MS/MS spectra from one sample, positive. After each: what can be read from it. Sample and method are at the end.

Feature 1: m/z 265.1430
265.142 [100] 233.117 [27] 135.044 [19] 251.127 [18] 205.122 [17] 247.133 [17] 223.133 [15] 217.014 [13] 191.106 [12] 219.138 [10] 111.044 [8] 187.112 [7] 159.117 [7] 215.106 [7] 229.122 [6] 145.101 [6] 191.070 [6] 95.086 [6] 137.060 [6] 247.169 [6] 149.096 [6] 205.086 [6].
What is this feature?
No confident match or formula. RT = 6.6 min

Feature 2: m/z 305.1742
305.173 [100] [precursor] 173.096 [73] [C12H13O+] 287.164 [46] [C18H23O3+] 245.153 [45] [C16H21O2+] 259.169 [21] [C17H23O2+] 259.132 [20] [C16H19O3+] 245.117 [16] [C15H17O3+] 287.126 [15] 227.143 [15] [C16H19O+] 217.122 [14] [C14H17O2+] 159.117 [13] [C12H15+] 269.154 [13] [C18H21O2+] 185.132 [12] [C14H17+] 231.138 [12] [C15H19O2+] 241.159 [11] [C17H21O+] 171.117 [11] [C13H15+] 213.128 [11] [C15H17O+] 157.101 [11] [C12H13+] 201.128 [10] [C14H17O+] 203.106 [10] [C13H15O2+] 227.106 [10] 189.090 [9] [C12H13O2+].
Which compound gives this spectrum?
The ion is C18H25O4+. RT = 7.0 min

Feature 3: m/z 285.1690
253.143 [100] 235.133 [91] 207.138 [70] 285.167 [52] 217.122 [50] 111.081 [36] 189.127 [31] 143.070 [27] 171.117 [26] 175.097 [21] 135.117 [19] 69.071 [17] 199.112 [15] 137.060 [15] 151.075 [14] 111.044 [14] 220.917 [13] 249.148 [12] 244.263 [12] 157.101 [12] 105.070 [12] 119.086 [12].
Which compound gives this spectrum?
Unassigned. RT = 7.5 min

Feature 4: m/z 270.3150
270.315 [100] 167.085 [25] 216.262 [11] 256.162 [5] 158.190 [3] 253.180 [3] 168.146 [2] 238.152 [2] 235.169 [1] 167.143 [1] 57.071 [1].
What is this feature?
No annotation. RT = 8.4 min

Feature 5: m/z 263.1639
263.164 [100] [precursor] 245.153 [20] [C16H21O2+] 121.101 [11] [C9H13+] 203.143 [11] [C14H19O+] 217.159 [10] [C15H21O+] 231.137 [10] [C15H19O2+] 109.102 [10] [C8H13+] 107.086 [10] [C8H11+] 235.169 [8] [C15H23O2+] 207.101 [8] [C12H15O3+] 203.106 [8] [C13H15O2+] 119.086 [8] [C9H11+] 133.101 [8] [C10H13+] 217.122 [7] [C14H17O2+] 161.096 [7] [C11H13O+] 189.127 [7] [C13H17O+] 123.080 [6] [C8H11O+] 171.117 [6] [C13H15+] 189.091 [6] [C12H13O2+] 161.132 [6] [C12H17+] 245.117 [6] 147.080 [6] [C10H11O+].
Annotation?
The ion is C16H23O3+. RT = 8.8 min

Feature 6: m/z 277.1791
277.178 [100] [precursor] 259.169 [24] [C17H23O2+] 107.086 [16] [C8H11+] 93.070 [16] [C7H9+] 135.117 [14] [C10H15+] 121.101 [14] [C9H13+] 217.122 [13] [C14H17O2+] 123.081 [12] [C8H11O+] 95.086 [12] [C7H11+] 259.132 [12] 203.106 [12] [C13H15O2+] 81.070 [11] [C6H9+] 231.174 [11] [C16H23O+] 245.117 [11] 119.085 [11] [C9H11+] 109.101 [10] [C8H13+] 159.117 [10] [C12H15+] 147.116 [9] [C11H15+] 133.101 [9] [C10H13+] 149.132 [9] 175.112 [9] [C12H15O+] 173.132 [9] [C13H17+].
What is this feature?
Level 3: related to the [M+H-H2O]+ ion of a known compound, C=CC(C)(O)CCC=C(C)C1CC=C(C)C(=O)O1, with +C2H4O (+44.0262 Da). That gives C17H25O3+. The formula is firmer than the structure. RT = 8.9 min

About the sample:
Source given for the study: environmental samples
Study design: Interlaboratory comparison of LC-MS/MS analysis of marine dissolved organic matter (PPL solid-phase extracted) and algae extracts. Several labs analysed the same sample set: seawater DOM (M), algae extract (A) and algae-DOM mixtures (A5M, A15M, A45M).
Material: algae extract 45% in marine DOM
Method: laboratory 8
Extract: PPL solid-phase extraction
Study: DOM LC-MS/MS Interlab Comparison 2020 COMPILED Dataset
